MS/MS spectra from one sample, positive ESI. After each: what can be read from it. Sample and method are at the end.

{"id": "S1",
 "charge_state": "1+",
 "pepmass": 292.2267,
 "ms2": [[93.0697, 5, "C7H9+"], [95.0851, 6, "C7H11+"], [107.0853, 7, "C8H11+"], [109.1009, 5, "C8H13+"], [111.0803, 5, "C7H11O+"], [119.0851, 5, "C9H11+"], [121.1008, 4, "C9H13+"], [128.9535, 4], [131.0857, 6, "C10H11+"], [133.1011, 9, "C10H13+"], [135.0801, 6, "C9H11O+"], [135.1171, 7, "C10H15+"], [137.0959, 10, "C9H13O+"], [138.0915, 5, "C8H12NO+"], [139.0752, 11, "C8H11O2+"], [145.1010, 8, "C11H13+"], [147.1170, 7, "C11H15+"], [149.0958, 10, "C10H13O+"], [151.1115, 11, "C10H15O+"], [156.1019, 7, "C8H14NO2+"], [159.1166, 11, "C12H15+"], [163.1118, 22, "C11H15O+"], [165.1277, 12, "C11H17O+"], [170.1170, 6, "C9H16NO2+"], [173.1322, 9, "C13H17+"], [177.1274, 18, "C12H17O+"], [179.1430, 5, "C12H19O+"], [191.1433, 6, "C13H19O+"], [209.1284, 28], [218.1284, 11], [229.1951, 10, "C17H25+ loss of CH5NO2"], [239.1782, 5], [247.2056, 16, "C17H27O+ loss of CH3NO"], [257.1898, 22, "C18H25O+ loss of H2O + NH3"], [274.2130, 8], [275.2002, 100, "C18H27O2+ loss of NH3"]]}
-> Ion formula C18H30NO2+; adduct and structure open. Estimated probability 1.00. It comes off at 7.0 min.

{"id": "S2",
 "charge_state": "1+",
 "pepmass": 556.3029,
 "ms2": [[91.0539, 16, "C7H7+"], [93.0695, 16, "C7H9+"], [95.0852, 13, "C7H11+"], [103.0389, 5, "C4H7O3+"], [105.0697, 14, "C8H9+"], [107.0855, 9, "C8H11+"], [109.1012, 5, "C8H13+"], [117.0698, 14, "C9H9+"], [119.0856, 18, "C9H11+"], [121.1010, 10, "C9H13+"], [128.9534, 2], [129.0697, 6, "C10H9+"], [131.0855, 16, "C10H11+"], [133.1012, 12, "C10H13+"], [135.1173, 5, "C10H15+"], [143.0859, 4, "C11H11+"], [145.1012, 9, "C11H13+"], [147.1164, 5, "C11H15+"], [157.1005, 3], [159.1173, 6, "C12H15+"], [161.1319, 3], [171.1174, 6, "C13H15+"], [173.1313, 4], [175.1495, 2], [185.1326, 4], [199.1489, 2], [201.1636, 5, "C15H21+"], [356.2949, 7, "C24H38NO+"], [415.2841, 100, "C26H39O4+"]]}
-> Ion formula C28H47NO8P+; adduct and structure open. Class: Glycerophospholipids. Estimated probability 0.99. It comes off at 18.3 min.

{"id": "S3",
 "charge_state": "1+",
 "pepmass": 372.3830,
 "ms2": [[102.0911, 5, "C5H12NO+"], [195.0360, 1], [196.0397, 1], [282.3158, 1, "C19H40N+ loss of C4H10O2"], [296.3312, 33, "C20H42N+ loss of C3H8O2"], [300.3260, 14, "C19H42NO+ loss of C4H8O"], [336.3627, 1, "C23H46N+ loss of 2 H2O"], [354.3732, 3, "C23H48NO+ loss of H2O"], [372.3835, 100, "C23H50NO2+ (precursor)"]]}
-> C23H50NO2+; most likely C23H49NO2 as [M+H]+. No structure assigned. Estimated probability 0.72. It comes off at 29.2 min.

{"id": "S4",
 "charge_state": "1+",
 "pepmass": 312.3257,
 "ms2": [[83.0617, 2], [87.9812, 3], [95.1184, 3], [128.1226, 3], [130.0859, 3], [138.1000, 5], [139.1020, 3], [171.1853, 5], [183.1718, 7], [195.1777, 3], [211.0571, 3], [216.9939, 3], [224.2458, 3], [227.0628, 8], [233.1247, 3], [238.1482, 8], [251.3011, 3], [252.2397, 16], [253.1989, 6], [257.2216, 8], [258.2943, 5], [266.0907, 8], [267.1781, 6], [268.0251, 2], [270.2629, 16], [271.3294, 7], [277.9506, 3], [284.3405, 13], [294.3148, 100, "C20H40N+ loss of H2O"], [295.3151, 20]]}
-> Ion formula C20H42NO+; adduct and structure open. Estimated probability 0.90. It comes off at 35.9 min.

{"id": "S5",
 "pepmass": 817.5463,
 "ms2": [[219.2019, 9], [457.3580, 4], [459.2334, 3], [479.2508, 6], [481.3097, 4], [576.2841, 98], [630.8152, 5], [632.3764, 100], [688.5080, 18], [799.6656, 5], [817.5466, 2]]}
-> Unassigned. It comes off at 38.2 min.

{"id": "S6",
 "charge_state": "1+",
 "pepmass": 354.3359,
 "ms2": [[102.0546, 3], [103.0751, 9, "C5H11O2+"], [284.3307, 100, "C19H42N+ loss of C3H2O2"]]}
-> C22H44NO2+; most likely C22H43NO2 as [M+H]+. No structure assigned. Estimated probability 0.73. It comes off at 39.7 min.

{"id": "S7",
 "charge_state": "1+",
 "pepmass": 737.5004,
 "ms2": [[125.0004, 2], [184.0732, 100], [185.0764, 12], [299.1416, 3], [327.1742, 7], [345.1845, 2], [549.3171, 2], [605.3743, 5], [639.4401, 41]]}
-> No annotation. It comes off at 50.1 min.

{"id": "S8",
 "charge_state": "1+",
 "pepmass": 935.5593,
 "ms2": [[203.0527, 3], [265.0084, 4], [283.0189, 100, "C6H13NaO9P+"], [653.5492, 18], [675.5314, 10], [693.5414, 2]]}
-> [M+Na]+ of PI 40:5, C49H85O13P. Estimated probability 0.97. It comes off at 50.4 min.

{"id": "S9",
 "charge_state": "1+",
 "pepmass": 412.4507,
 "ms2": [[156.1746, 3, "C10H22N+"], [184.2059, 2, "C12H26N+"], [212.2372, 14, "C14H30N+"], [216.2319, 2, "C13H30NO+"], [240.2684, 15, "C16H34N+"], [244.2632, 1, "C15H34NO+"], [268.2998, 3, "C18H38N+"], [296.3311, 3, "C20H42N+"], [366.4089, 1, "C25H52N+ loss of C2H6O"], [394.4402, 8, "C27H56N+ loss of H2O"], [412.4509, 100, "C27H58NO+ (precursor)"]]}
-> C27H58NO+; most likely C27H57NO as [M+H]+. No structure assigned. Class: Organonitrogen compounds. Estimated probability 0.88. It comes off at 52.0 min.

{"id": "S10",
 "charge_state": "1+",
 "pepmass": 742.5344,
 "ms2": [[93.0696, 5, "C7H9+"], [95.0853, 19, "C7H11+"], [97.1009, 6, "C7H13+"], [107.0854, 5, "C8H11+"], [109.1011, 13, "C8H13+"], [111.1168, 3], [121.1011, 10, "C9H13+"], [123.1169, 7, "C9H15+"], [124.9998, 5, "C2H6O4P+"], [133.1012, 3], [135.1169, 9, "C10H15+"], [137.1325, 3], [147.1170, 2], [149.1325, 5, "C11H17+"], [161.1326, 3], [163.1481, 3], [175.1482, 2], [184.0734, 100, "C5H15NO4P+"], [247.2421, 3], [263.2371, 7, "C18H31O+"], [265.2526, 7, "C18H33O+"], [306.2793, 7, "C20H36NO+"], [308.2946, 4], [337.2741, 4, "C21H37O3+"], [339.2893, 5, "C21H39O3+"], [601.5190, 42, "C39H69O4+"]]}
-> Ion formula C41H77NO8P+; adduct and structure open. Class: Glycerophospholipids. Estimated probability 1.00. It comes off at 54.2 min.

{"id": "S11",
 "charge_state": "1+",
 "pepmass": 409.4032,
 "ms2": [[95.0852, 11, "C7H11+"], [97.1009, 9, "C7H13+"], [103.0752, 3, "C5H11O2+"], [109.1010, 9, "C8H13+"], [111.1168, 5, "C8H15+"], [123.1168, 6, "C9H15+"], [125.0960, 3], [125.1324, 2], [135.1169, 2], [137.1326, 3, "C10H17+"], [139.1117, 3, "C9H15O+"], [149.1325, 3], [151.1480, 1], [153.1275, 3], [163.1481, 2], [167.1429, 2], [181.1586, 2], [191.1797, 1], [195.1742, 2], [215.2009, 2], [243.2321, 2], [257.2478, 2], [319.3363, 3], [335.3304, 2], [337.3467, 4, "C23H45O+ loss of C4H8O"], [355.3571, 68, "C23H47O2+ loss of C4H6"], [409.4039, 100, "C27H53O2+ (precursor)"]]}
-> Ion C27H53O2+; neutral C27H52O2, RDBE 2; structure open. It comes off at 56.5 min.

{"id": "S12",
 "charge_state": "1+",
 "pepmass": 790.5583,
 "ms2": [[124.9997, 7, "C2H6O4P+"], [184.0732, 100, "C5H15NO4P+"], [185.0768, 16], [186.0776, 4], [343.1944, 10]]}
-> C42H81NO10P+; most likely C42H80NO10P as [M+H]+. No structure assigned. Class: Glycerophospholipids. Estimated probability 0.93. It comes off at 58.3 min.

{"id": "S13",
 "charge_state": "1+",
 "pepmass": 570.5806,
 "ms2": [[303.3429, 2], [317.3470, 2], [371.3122, 2], [424.0392, 2], [431.3941, 2], [472.4800, 2], [510.5677, 4], [512.3237, 3], [534.7043, 3], [535.5480, 7], [542.7706, 3], [552.4987, 33], [553.5542, 100, "C36H73O3+ loss of NH3"], [554.5522, 8, "C35H72NO3+ loss of CH4"], [562.0278, 2], [563.0172, 4]]}
-> Ion formula C36H76NO3+; adduct and structure open. Estimated probability 0.95. It comes off at 67.4 min.

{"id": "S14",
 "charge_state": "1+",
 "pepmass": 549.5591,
 "ms2": [[95.0853, 5, "C7H11+"], [97.1009, 5, "C7H13+"], [103.0752, 1], [109.1010, 4, "C8H13+"], [111.0801, 1], [111.1167, 3, "C8H15+"], [115.0749, 1], [121.1013, 1], [123.1167, 2, "C9H15+"], [125.0962, 1, "C8H13O+"], [125.1323, 1, "C9H17+"], [135.1168, 1, "C10H15+"], [139.1118, 1, "C9H15O+"], [149.1324, 2, "C11H17+"], [151.1482, 1], [153.1275, 2, "C10H17O+"], [157.1217, 1], [163.1481, 1, "C12H19+"], [165.1635, 1], [167.1431, 1, "C11H19O+"], [177.1638, 1], [181.1589, 1, "C12H21O+"], [191.1799, 1], [195.1748, 1, "C13H23O+"], [199.1703, 1], [209.1903, 1], [223.2060, 1], [257.2484, 1], [265.2524, 1], [271.2624, 1], [457.4774, 1], [459.4939, 1], [475.4857, 2, "C33H63O+ loss of C4H10O"], [477.5045, 1], [495.5133, 27, "C33H67O2+ loss of C4H6"], [549.5607, 100, "C37H73O2+ (precursor)"]]}
-> Ion formula probably C37H73O2+. Estimated probability 0.78. It comes off at 68.2 min.

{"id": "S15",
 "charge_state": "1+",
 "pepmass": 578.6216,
 "ms2": [[95.0852, 2, "C7H11+"], [97.1009, 1, "C7H13+"], [109.1010, 2, "C8H13+"], [111.1168, 1], [121.1009, 1], [123.1166, 1, "C9H15+"], [239.2369, 1, "C16H31O+"], [266.2842, 2, "C18H36N+"], [267.2679, 2, "C18H35O+"], [268.2999, 1, "C18H38N+"], [280.2991, 1, "C19H38N+"], [294.3153, 18, "C20H40N+"], [295.2993, 2, "C20H39O+"], [296.3312, 3, "C20H42N+"], [298.3101, 2, "C19H40NO+"], [310.3468, 1], [322.3469, 3, "C22H44N+"], [323.3303, 1, "C22H43O+"], [324.3623, 18, "C22H46N+"], [328.3571, 2, "C21H46NO+"], [350.3781, 1, "C24H48N+"], [352.3931, 2, "C24H50N+"], [354.3731, 1], [560.6122, 16, "C39H78N+ loss of H2O"], [578.6226, 100, "C39H80NO+ (precursor)"]]}
-> C39H80NO+; most likely C39H79NO as [M+H]+. No structure assigned. Estimated probability 0.83. It comes off at 69.0 min.

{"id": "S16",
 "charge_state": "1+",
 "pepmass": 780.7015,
 "ms2": [[93.0696, 9, "C7H9+"], [95.0852, 100, "C7H11+"], [97.1009, 36, "C7H13+"], [107.0854, 9, "C8H11+"], [109.1010, 73, "C8H13+"], [111.1167, 21, "C8H15+"], [121.1011, 36, "C9H13+"], [123.1168, 40, "C9H15+"], [135.1169, 32, "C10H15+"], [137.1324, 22, "C10H17+"], [146.9819, 6], [149.1325, 15, "C11H17+"], [151.1481, 12, "C11H19+"], [183.1745, 10, "C12H23O+"], [184.0734, 7], [211.2058, 22, "C14H27O+"], [219.2107, 6, "C16H27+"], [225.2213, 7, "C15H29O+"], [237.2213, 8, "C16H29O+"], [239.2370, 12, "C16H31O+"], [251.2371, 12, "C17H31O+"], [265.2527, 8, "C18H33O+"], [285.2424, 9, "C17H33O3+"], [481.4249, 27, "C30H57O4+"], [495.4410, 42, "C31H59O4+"], [507.4408, 44, "C32H59O4+"], [508.4446, 6], [509.4559, 32, "C32H61O4+"], [510.4595, 6], [521.4567, 27, "C33H61O4+"], [523.4719, 12, "C33H63O4+"], [535.4717, 69, "C34H63O4+"], [536.4763, 9], [549.4869, 11, "C35H65O4+"], [563.5032, 26, "C36H67O4+"], [577.5184, 9, "C37H69O4+"]]}
-> C48H94NO6+; most likely C48H90O6 as [M+NH4]+. No structure assigned. Class: Glycerolipids. Estimated probability 0.98. It comes off at 69.1 min.

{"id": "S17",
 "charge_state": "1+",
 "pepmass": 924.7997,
 "ms2": [[267.1439, 2], [285.1776, 4], [295.2277, 3], [313.2306, 8], [339.2730, 3], [341.2897, 3], [577.5766, 100], [579.5767, 7], [603.5978, 22], [605.6033, 46, "C44H77+"], [623.5704, 14], [625.5649, 30], [627.5775, 4], [651.5706, 16, "C44H75O3+"], [889.8068, 4], [907.7939, 60]]}
-> Ion formula C59H106NO6+; adduct and structure open. Class: Glycerolipids. Estimated probability 0.96. It comes off at 70.8 min.

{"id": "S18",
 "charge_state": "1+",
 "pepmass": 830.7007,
 "ms2": [[124.9998, 3], [184.0732, 100, "C5H15NO4P+"], [830.6915, 2, "C48H97NO7P+ (precursor)"]]}
-> [M+H]+ of PC O-40:1, C48H96NO7P. Estimated probability 0.95. It comes off at 80.6 min.

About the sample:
Organism or sample type: Homo sapiens
Mass spectrometer: LTQ Orbitrap Velos
Sample: material: Calu-3 2B4 cells; time: 18 hours; method: lipidomics, positive mode; treatment: MERS-CoV delta16 mutant infection
Dataset: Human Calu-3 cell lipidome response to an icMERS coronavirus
